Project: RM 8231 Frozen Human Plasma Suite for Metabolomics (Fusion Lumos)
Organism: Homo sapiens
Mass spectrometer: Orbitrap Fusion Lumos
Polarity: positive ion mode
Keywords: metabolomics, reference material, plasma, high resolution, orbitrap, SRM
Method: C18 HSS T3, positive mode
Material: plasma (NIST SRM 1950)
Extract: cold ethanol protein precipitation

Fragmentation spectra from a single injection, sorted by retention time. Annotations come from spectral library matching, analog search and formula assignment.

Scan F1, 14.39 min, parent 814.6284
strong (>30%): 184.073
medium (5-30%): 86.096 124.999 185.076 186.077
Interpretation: phosphatidylcholine; PC 38:2; C46H88NO8P; [M+H]+.
Peaks: 86.096 C5H12N+; 124.999 C2H6O4P+; 184.073 C5H15NO4P+

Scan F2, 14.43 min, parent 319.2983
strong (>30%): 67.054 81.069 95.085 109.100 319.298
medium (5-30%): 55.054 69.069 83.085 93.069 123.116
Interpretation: Composition C22H39O+; not identified further. Class: Fatty Acyls.
Peaks: 55.054 C4H7+; 67.054 C5H7+; 69.069 C5H9+; 81.069 C6H9+; 83.085 C6H11+; 93.069 C7H9+; 95.085 C7H11+; 109.100 C8H13+; 123.116 C9H15+; 319.298 C22H39O+ (precursor)

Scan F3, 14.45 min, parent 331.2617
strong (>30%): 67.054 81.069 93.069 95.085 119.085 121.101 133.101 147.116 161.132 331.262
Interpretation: Composition C22H35O2+; not identified further.
Peaks: 67.054 C5H7+; 81.069 C6H9+; 93.069 C7H9+; 95.085 C7H11+; 119.085 C9H11+; 121.101 C9H13+; 133.101 C10H13+; 147.116 C11H15+; 161.132 C12H17+; 331.262 C22H35O2+ (precursor)

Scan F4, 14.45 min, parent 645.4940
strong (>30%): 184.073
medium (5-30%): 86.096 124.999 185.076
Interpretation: SM 30:2;O2, C35H69N2O6P, [M+H]+; sphingomyelin by its class-specific fragments.
Peaks: 86.096 C5H12N+; 124.999 C2H6O4P+; 184.073 C5H15NO4P+

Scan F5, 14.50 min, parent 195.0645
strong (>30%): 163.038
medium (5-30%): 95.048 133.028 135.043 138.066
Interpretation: Neutral formula C10H10O4 ([M+H]+); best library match Dimethyl phthalate, SMILES c1cccc(C(=O)OC)c1C(=O)OC.
Peaks: 95.048 C6H7O+; 133.028 C8H5O2+ (C2H6O2 lost); 135.043 C8H7O2+ (C2H4O2 lost); 163.038 C9H7O3+ (CH4O lost)

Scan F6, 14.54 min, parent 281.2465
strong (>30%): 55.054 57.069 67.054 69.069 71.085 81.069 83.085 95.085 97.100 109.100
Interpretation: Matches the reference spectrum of FA 18:2: C18H32O2, ion [M+H]+.
Peaks: 55.054 C4H7+; 57.069 C4H9+; 67.054 C5H7+; 69.069 C5H9+; 71.085 C5H11+; 81.069 C6H9+; 83.085 C6H11+; 95.085 C7H11+; 97.100 C7H13+; 109.100 C8H13+

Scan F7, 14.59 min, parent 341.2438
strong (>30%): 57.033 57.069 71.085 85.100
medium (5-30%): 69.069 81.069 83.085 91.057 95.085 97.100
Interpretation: Composition C21H34NaO2+; not identified further. Another ion of the same compound would help confirm this.
Peaks: 57.033 C3H5O+; 57.069 C4H9+; 69.069 C5H9+; 71.085 C5H11+; 81.069 C6H9+; 83.085 C6H11+; 85.100 C6H13+; 95.085 C7H11+; 97.100 C7H13+

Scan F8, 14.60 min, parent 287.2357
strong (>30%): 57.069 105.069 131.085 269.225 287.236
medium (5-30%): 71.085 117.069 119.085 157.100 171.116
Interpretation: Composition C20H31O+; not identified further.
Peaks: 57.069 C4H9+; 71.085 C5H11+; 105.069 C8H9+; 117.069 C9H9+; 119.085 C9H11+; 131.085 C10H11+; 157.100 C12H13+; 171.116 C13H15+; 269.225 C20H29+ (H2O lost); 287.236 C20H31O+ (precursor)

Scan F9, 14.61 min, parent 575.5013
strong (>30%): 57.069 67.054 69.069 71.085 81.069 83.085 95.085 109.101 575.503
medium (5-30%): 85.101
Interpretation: The ion is best explained as C37H67O4+.
Peaks: 57.069 C4H9+; 67.054 C5H7+; 69.069 C5H9+; 71.085 C5H11+; 81.069 C6H9+; 83.085 C6H11+; 85.101 C6H13+; 95.085 C7H11+; 109.101 C8H13+; 575.503 C37H67O4+ (precursor)

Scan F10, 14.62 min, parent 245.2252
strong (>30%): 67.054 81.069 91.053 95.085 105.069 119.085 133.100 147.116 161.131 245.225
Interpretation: Composition C18H29+; not identified further.
Peaks: 67.054 C5H7+; 81.069 C6H9+; 91.053 C7H7+; 95.085 C7H11+; 105.069 C8H9+; 119.085 C9H11+; 133.100 C10H13+; 147.116 C11H15+ (C7H14 lost); 161.131 C12H17+ (C6H12 lost); 245.225 C18H29+ (precursor)

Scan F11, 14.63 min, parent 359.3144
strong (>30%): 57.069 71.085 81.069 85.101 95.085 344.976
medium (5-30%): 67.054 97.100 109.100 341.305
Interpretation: Lipid MG 18:0 (C21H42O4, [M+H]+), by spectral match.
Peaks: 57.069 C4H9+; 67.054 C5H7+; 71.085 C5H11+; 81.069 C6H9+; 85.101 C6H13+; 95.085 C7H11+; 97.100 C7H13+; 109.100 C8H13+

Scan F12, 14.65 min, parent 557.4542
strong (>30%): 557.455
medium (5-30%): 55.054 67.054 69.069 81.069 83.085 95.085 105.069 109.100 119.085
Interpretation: Composition C36H61O4+; not identified further. Class: Fatty Acyls.
Peaks: 55.054 C4H7+; 67.054 C5H7+; 69.069 C5H9+; 81.069 C6H9+; 83.085 C6H11+; 95.085 C7H11+; 105.069 C8H9+; 109.100 C8H13+; 119.085 C9H11+; 557.455 C36H61O4+ (precursor)

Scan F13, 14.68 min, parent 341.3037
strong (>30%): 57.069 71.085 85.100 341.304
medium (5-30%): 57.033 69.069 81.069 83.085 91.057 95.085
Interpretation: Composition C21H41O3+; not identified further.
Peaks: 57.033 C3H5O+; 57.069 C4H9+; 69.069 C5H9+; 71.085 C5H11+; 81.069 C6H9+; 83.085 C6H11+; 85.100 C6H13+; 95.085 C7H11+; 341.304 C21H41O3+ (precursor)

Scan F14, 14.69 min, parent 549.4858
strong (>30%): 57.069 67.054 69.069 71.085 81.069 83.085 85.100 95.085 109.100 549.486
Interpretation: C35H65O4+; most likely C35H66O5 as [M+H-H2O]+. No structure assigned.
Peaks: 57.069 C4H9+; 67.054 C5H7+; 69.069 C5H9+; 71.085 C5H11+; 81.069 C6H9+; 83.085 C6H11+; 85.100 C6H13+; 95.085 C7H11+; 109.100 C8H13+; 549.486 C35H65O4+ (precursor)

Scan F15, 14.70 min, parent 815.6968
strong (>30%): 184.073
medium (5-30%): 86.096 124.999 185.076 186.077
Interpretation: Lipid: SM 42:1;O2 (C47H95N2O6P, [M+H]+).
Peaks: 86.096 C5H12N+; 124.999 C2H6O4P+; 184.073 C5H15NO4P+

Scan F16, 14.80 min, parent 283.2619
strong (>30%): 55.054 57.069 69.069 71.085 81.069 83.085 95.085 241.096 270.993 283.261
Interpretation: Composition C18H35O2+; not identified further. Class: Fatty Acyls.
Peaks: 55.054 C4H7+; 57.069 C4H9+; 69.069 C5H9+; 71.085 C5H11+; 81.069 C6H9+; 83.085 C6H11+; 95.085 C7H11+; 283.261 C18H35O2+ (precursor)

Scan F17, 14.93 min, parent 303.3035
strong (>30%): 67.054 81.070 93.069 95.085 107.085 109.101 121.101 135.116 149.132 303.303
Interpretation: Composition C22H39+; not identified further. Possibly formed in the source.
Peaks: 67.054 C5H7+; 81.070 C6H9+; 93.069 C7H9+; 95.085 C7H11+; 107.085 C8H11+; 109.101 C8H13+; 121.101 C9H13+; 135.116 C10H15+; 149.132 C11H17+; 303.303 C22H39+ (precursor)

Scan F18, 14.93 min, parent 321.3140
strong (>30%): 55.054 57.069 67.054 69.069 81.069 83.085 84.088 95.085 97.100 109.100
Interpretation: Composition C22H41O+; not identified further. Class: Fatty Acyls. Possibly formed in the source.
Peaks: 55.054 C4H7+; 57.069 C4H9+; 67.054 C5H7+; 69.069 C5H9+; 81.069 C6H9+; 83.085 C6H11+; 95.085 C7H11+; 97.100 C7H13+; 109.100 C8H13+

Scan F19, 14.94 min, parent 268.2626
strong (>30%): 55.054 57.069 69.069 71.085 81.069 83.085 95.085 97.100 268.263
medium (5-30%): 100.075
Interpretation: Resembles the [M+H]+ spectrum of FA 18:1 amide (m/z 282.2791); the precursor differs by -CH2. (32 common, 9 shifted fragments) Likely C17H33NO, observed as [M+H]+. Likely change: one CH2 fewer (demethylated form or lower homolog).
Peaks: 55.054 C4H7+; 57.069 C4H9+; 69.069 C5H9+; 71.085 C5H11+; 81.069 C6H9+; 83.085 C6H11+; 95.085 C7H11+; 97.100 C7H13+; 100.075 C5H10NO+; 268.263 C17H34NO+ (precursor)

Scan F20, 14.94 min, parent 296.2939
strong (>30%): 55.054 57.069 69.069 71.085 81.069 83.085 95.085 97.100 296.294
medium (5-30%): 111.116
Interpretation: Level 3: related to FA 18:1 amide, with +CH2 (+14.0157 Da). (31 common, 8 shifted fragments) Ion C19H38NO+, neutral C19H37NO. Reads as one more CH2 (methylated form or homolog).
Peaks: 55.054 C4H7+; 57.069 C4H9+; 69.069 C5H9+; 71.085 C5H11+; 81.069 C6H9+; 83.085 C6H11+; 95.085 C7H11+; 97.100 C7H13+; 111.116 C8H15+; 296.294 C19H38NO+ (precursor)
